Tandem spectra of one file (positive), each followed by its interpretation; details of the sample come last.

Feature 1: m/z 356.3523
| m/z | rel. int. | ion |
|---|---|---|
| 338.342 | 999 | C22H44NO+ (H2O lost) |
| 321.315 | 336 | C22H41O+ (H2O + NH3 lost) |
| 310.310 | 79 | C20H40NO+ (C2H6O lost) |
| 303.304 | 220 | C22H39+ (2 H2O + NH3 lost) |
| 283.175 | 45 |  |
| 177.164 | 39 |  |
| 167.143 | 35 |  |
| 163.148 | 88 | C12H19+ (C10H27NO2 lost) |
| 156.138 | 47 | C9H18NO+ |
| 153.127 | 32 |  |
| 149.132 | 129 | C11H17+ |
| 139.112 | 58 | C9H15O+ |
| 137.132 | 38 |  |
| 135.117 | 165 | C10H15+ |
| 133.086 | 36 |  |
| 128.107 | 61 | C7H14NO+ |
| 125.132 | 49 | C9H17+ |
| 125.096 | 62 | C8H13O+ |
| 123.117 | 84 | C9H15+ |
| 121.101 | 139 | C9H13+ |
| 114.091 | 115 | C6H12NO+ |
| 111.117 | 158 | C8H15+ |
| 111.080 | 96 | C7H11O+ |
| 109.101 | 166 | C8H13+ |
| 107.085 | 104 | C8H11+ |
| 100.076 | 95 | C5H10NO+ |
| 97.101 | 328 | C7H13+ |
| 97.065 | 99 | C6H9O+ |
| 95.085 | 219 | C7H11+ |
| 93.070 | 64 | C7H9+ |
| 89.060 | 54 |  |
| 86.060 | 49 | C4H8NO+ |
| 85.101 | 75 | C6H13+ |
| 83.086 | 318 | C6H11+ |
| 81.070 | 213 | C6H9+ |
| 79.054 | 37 |  |
Assignment: Composition C22H46NO2+; not identified further. tR 11.2 min.

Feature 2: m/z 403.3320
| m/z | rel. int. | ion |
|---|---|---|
| 403.332 | 112 | C25H43N2O2+ precursor |
| 388.380 | 11 |  |
| 321.083 | 12 |  |
| 282.278 | 104 | C18H36NO+ (C7H7NO lost) |
| 281.295 | 270 | C18H37N2+ (C7H6O2 lost) |
| 165.102 | 388 | C9H13N2O+ |
| 148.076 | 999 | C9H10NO+ |
| 147.092 | 151 | C9H11N2+ |
| 129.018 | 10 |  |
| 105.033 | 85 | C7H5O+ |
Assignment: C25H43N2O2+; most likely C25H42N2O2 as [M+H]+. No structure assigned. tR 11.3 min.

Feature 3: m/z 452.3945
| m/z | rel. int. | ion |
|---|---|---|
| 435.367 | 310 | C24H51O6+ (NH3 lost) |
| 285.279 | 34 |  |
| 273.203 | 25 |  |
| 239.149 | 279 | C10H23O6+ |
| 195.122 | 29 |  |
| 177.112 | 146 |  |
| 156.038 | 19 |  |
| 151.096 | 53 | C6H15O4+ |
| 149.023 | 42 |  |
| 133.086 | 594 |  |
| 117.091 | 23 |  |
| 111.117 | 31 |  |
| 107.070 | 26 |  |
| 97.101 | 74 | C7H13+ |
| 89.060 | 999 |  |
| 87.044 | 23 |  |
| 85.101 | 145 | C6H13+ |
| 83.086 | 51 | C6H11+ |
Assignment: C24H54NO6+; most likely C24H50O6 as [M+NH4]+. No structure assigned. tR 11.4 min.
Chance of each structure for C24H50O6 [M+NH4]+: CCCCCCCCCCCCCCOCCOCCOCCOCCOCCO: 54%; other: 46%

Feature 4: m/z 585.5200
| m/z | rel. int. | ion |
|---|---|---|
| 344.280 | 322 | C19H38NO4+ |
| 339.126 | 12 |  |
| 326.269 | 999 | C19H36NO3+ |
| 312.254 | 18 |  |
| 303.835 | 14 |  |
| 298.275 | 54 | C18H36NO2+ |
| 280.264 | 81 | C18H34NO+ |
| 251.237 | 119 | C17H31O+ |
| 233.226 | 148 | C17H29+ |
| 217.122 | 25 |  |
| 177.164 | 26 |  |
| 163.148 | 55 | C12H19+ |
| 151.148 | 29 |  |
| 149.133 | 60 | C11H17+ |
| 137.132 | 52 | C10H17+ |
| 135.117 | 105 | C10H15+ |
| 123.117 | 46 | C9H15+ |
| 121.101 | 134 | C9H13+ |
| 119.972 | 12 |  |
| 111.117 | 54 | C8H15+ |
| 109.101 | 65 | C8H13+ |
| 107.085 | 46 | C8H11+ |
| 102.981 | 14 |  |
| 97.101 | 128 | C7H13+ |
| 97.065 | 18 |  |
| 95.925 | 13 |  |
| 95.085 | 92 | C7H11+ |
| 93.070 | 37 |  |
| 85.101 | 34 |  |
| 83.086 | 77 | C6H11+ |
| 81.070 | 95 | C6H9+ |
| 79.054 | 27 |  |
| 76.040 | 720 | C2H6NO2+ |
Assignment: C34H69N2O5+; most likely C34H65NO5 as [M+NH4]+. No structure assigned. tR 11.4 min.
Chance of each structure for C34H65NO5 [M+NH4]+: CC(C)CCCCCCCCCCCC(=O)OC(CCCCCCCCCCCC(C)C)CC(=O)NCC(=O)O: 45%; CCCCCCCCCCCCCCC(CC(=O)NCC(=O)O)OC(=O)CCCCCCCCCCCC(C)C: 7%; NAGly 15:0/17:0, CCCCCCCCCCCCCCC(=O)OC(CCCCCCCC)CCCCCCCC(=O)NCC(=O)O: 3%; other: 45%

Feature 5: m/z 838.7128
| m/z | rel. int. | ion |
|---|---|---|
| 789.655 | 112 |  |
| 757.634 | 415 | C48H85O6+ (C2H11NO2 lost) |
| 739.624 | 57 | C48H83O5+ (C2H13NO3 lost) |
| 603.534 | 470 | C39H71O4+ |
| 601.517 | 37 |  |
| 551.509 | 35 |  |
| 507.404 | 999 | C31H55O5+ |
| 493.389 | 381 | C30H53O5+ |
| 477.391 | 58 |  |
| 475.378 | 399 |  |
| 419.352 | 57 | C27H47O3+ |
| 401.344 | 160 |  |
| 339.290 | 173 | C21H39O3+ |
| 313.274 | 69 | C19H37O3+ |
| 265.253 | 144 | C18H33O+ |
| 173.118 | 36 |  |
| 169.122 | 58 | C10H17O2+ |
| 165.164 | 53 | C12H21+ |
| 149.132 | 121 | C11H17+ |
| 137.132 | 41 | C10H17+ |
| 137.096 | 105 | C9H13O+ |
| 135.117 | 191 | C10H15+ |
| 123.116 | 97 | C9H15+ |
| 121.101 | 233 | C9H13+ |
| 119.085 | 91 | C9H11+ |
| 111.117 | 88 | C8H15+ |
| 109.101 | 518 | C8H13+ |
| 107.086 | 87 | C8H11+ |
| 97.101 | 203 | C7H13+ |
| 95.085 | 354 | C7H11+ |
| 93.070 | 160 | C7H9+ |
| 91.054 | 72 | C7H7+ |
| 85.101 | 40 | C6H13+ |
| 83.086 | 247 | C6H11+ |
| 81.070 | 331 | C6H9+ |
| 79.054 | 51 | C6H7+ |
Assignment: C50H96NO8+; most likely C50H92O8 as [M+NH4]+. No structure assigned. tR 11.5 min.

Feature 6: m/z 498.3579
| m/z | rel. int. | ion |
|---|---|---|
| 498.354 | 96 | C31H48NO4+ precursor |
| 425.267 | 75 | C27H37O4+ (C4H11N lost) |
| 369.207 | 213 | C23H29O4+ (C8H19N lost) |
| 341.211 | 270 | C22H29O3+ (C9H19NO lost) |
| 285.149 | 662 | C18H21O3+ |
| 254.241 | 46 |  |
| 247.170 | 553 | C16H23O2+ |
| 229.086 | 232 | C14H13O3+ |
| 219.174 | 427 | C15H23O+ |
| 191.107 | 231 | C12H15O2+ |
| 174.883 | 47 |  |
| 163.112 | 623 | C11H15O+ |
| 107.049 | 999 | C7H7O+ |
Assignment: Composition C31H48NO4+; not identified further. tR 11.5 min.

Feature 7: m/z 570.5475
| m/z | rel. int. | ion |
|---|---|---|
| 570.546 | 93 | C35H72NO4+ precursor |
| 552.535 | 999 | C35H70NO3+ (H2O lost) |
| 534.523 | 194 | C35H68NO2+ (2 H2O lost) |
| 326.304 | 41 | C20H40NO2+ |
| 302.307 | 59 | C18H40NO2+ |
| 284.295 | 324 | C18H38NO+ |
| 268.264 | 87 | C17H34NO+ |
| 266.284 | 235 | C18H36N+ |
| 254.284 | 59 | C17H36N+ |
| 160.105 | 24 |  |
| 135.117 | 24 |  |
| 123.117 | 30 |  |
| 121.101 | 27 |  |
| 111.117 | 23 |  |
| 109.101 | 59 | C8H13+ |
| 101.024 | 20 |  |
| 97.101 | 64 | C7H13+ |
| 95.085 | 131 | C7H11+ |
| 83.086 | 73 | C6H11+ |
| 81.070 | 112 | C6H9+ |
| 76.040 | 69 | C2H6NO2+ |
Assignment: C35H72NO4+; most likely C35H71NO4 as [M+H]+. No structure assigned. tR 11.8 min.

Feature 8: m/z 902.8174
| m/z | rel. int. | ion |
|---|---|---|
| 790.914 | 37 |  |
| 737.132 | 38 |  |
| 603.534 | 999 | C39H71O4+ |
| 568.966 | 35 |  |
| 486.677 | 43 |  |
| 346.402 | 43 |  |
| 322.195 | 32 |  |
| 265.253 | 69 | C18H33O+ |
| 245.066 | 33 |  |
| 184.023 | 32 |  |
| 165.164 | 30 |  |
| 151.149 | 36 |  |
| 149.133 | 54 | C11H17+ |
| 136.020 | 29 |  |
| 135.117 | 94 | C10H15+ |
| 134.831 | 33 |  |
| 121.101 | 165 | C9H13+ |
| 111.117 | 75 | C8H15+ |
| 109.101 | 105 | C8H13+ |
| 102.995 | 30 |  |
| 97.101 | 122 | C7H13+ |
| 95.086 | 227 | C7H11+ |
| 93.966 | 36 |  |
| 93.070 | 67 | C7H9+ |
| 93.064 | 33 |  |
| 87.069 | 37 |  |
| 83.086 | 154 | C6H11+ |
| 81.070 | 227 | C6H9+ |
Assignment: [M+NH4]+ of TG 54:3, C57H104O6 (rule-based lipid annotation). tR 11.9 min.

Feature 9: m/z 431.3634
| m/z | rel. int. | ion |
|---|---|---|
| 431.362 | 89 | C27H47N2O2+ precursor |
| 413.350 | 12 |  |
| 363.716 | 10 |  |
| 310.310 | 100 | C20H40NO+ (C7H7NO lost) |
| 309.326 | 251 | C20H41N2+ (C7H6O2 lost) |
| 165.102 | 336 | C9H13N2O+ |
| 148.076 | 999 | C9H10NO+ |
| 147.092 | 140 | C9H11N2+ |
| 105.034 | 112 | C7H5O+ |
| 95.049 | 12 |  |
Assignment: C27H47N2O2+; most likely C27H46N2O2 as [M+H]+. No structure assigned. tR 11.9 min.

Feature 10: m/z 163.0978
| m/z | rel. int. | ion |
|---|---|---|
| 163.098 | 999 | C8H11N4+ precursor |
| 146.071 | 23 | C8H8N3+ (NH3 lost) |
| 140.082 | 115 |  |
| 136.087 | 33 | C7H10N3+ (HCN lost) |
| 136.076 | 8 |  |
| 135.091 | 10 |  |
| 123.079 | 38 | C6H9N3+• |
| 122.096 | 6 |  |
| 122.071 | 178 | C6H8N3+ (C2H3N lost) |
| 121.076 | 23 | C7H9N2+ (CH2N2 lost) |
| 118.065 | 6 |  |
| 95.060 | 12 | C5H7N2+ (C3H4N2 lost) |
| 94.065 | 6 |  |
Assignment: Composition C8H11N4+; not identified further. tR 12.3 min.

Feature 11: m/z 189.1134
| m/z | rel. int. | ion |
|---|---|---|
| 189.114 | 999 | C10H13N4+ precursor |
| 172.087 | 274 | C10H10N3+ (NH3 lost) |
| 166.098 | 14 |  |
| 162.103 | 21 | C9H12N3+ (HCN lost) |
| 161.107 | 8 |  |
| 149.095 | 19 |  |
| 149.071 | 12 |  |
| 148.087 | 215 | C8H10N3+ (C2H3N lost) |
| 147.092 | 19 | C9H11N2+ (CH2N2 lost) |
| 136.960 | 8 |  |
| 131.061 | 7 |  |
| 130.025 | 16 |  |
| 125.071 | 7 |  |
| 121.973 | 11 |  |
| 121.076 | 10 |  |
| 120.965 | 14 |  |
| 118.949 | 7 |  |
| 107.060 | 47 | C6H7N2+ (C4H6N2 lost) |
| 104.045 | 7 |  |
| 87.019 | 8 |  |
| 83.061 | 7 |  |
Assignment: Composition C10H13N4+; not identified further. tR 12.3 min.

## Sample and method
Instrument: Q Exactive
Study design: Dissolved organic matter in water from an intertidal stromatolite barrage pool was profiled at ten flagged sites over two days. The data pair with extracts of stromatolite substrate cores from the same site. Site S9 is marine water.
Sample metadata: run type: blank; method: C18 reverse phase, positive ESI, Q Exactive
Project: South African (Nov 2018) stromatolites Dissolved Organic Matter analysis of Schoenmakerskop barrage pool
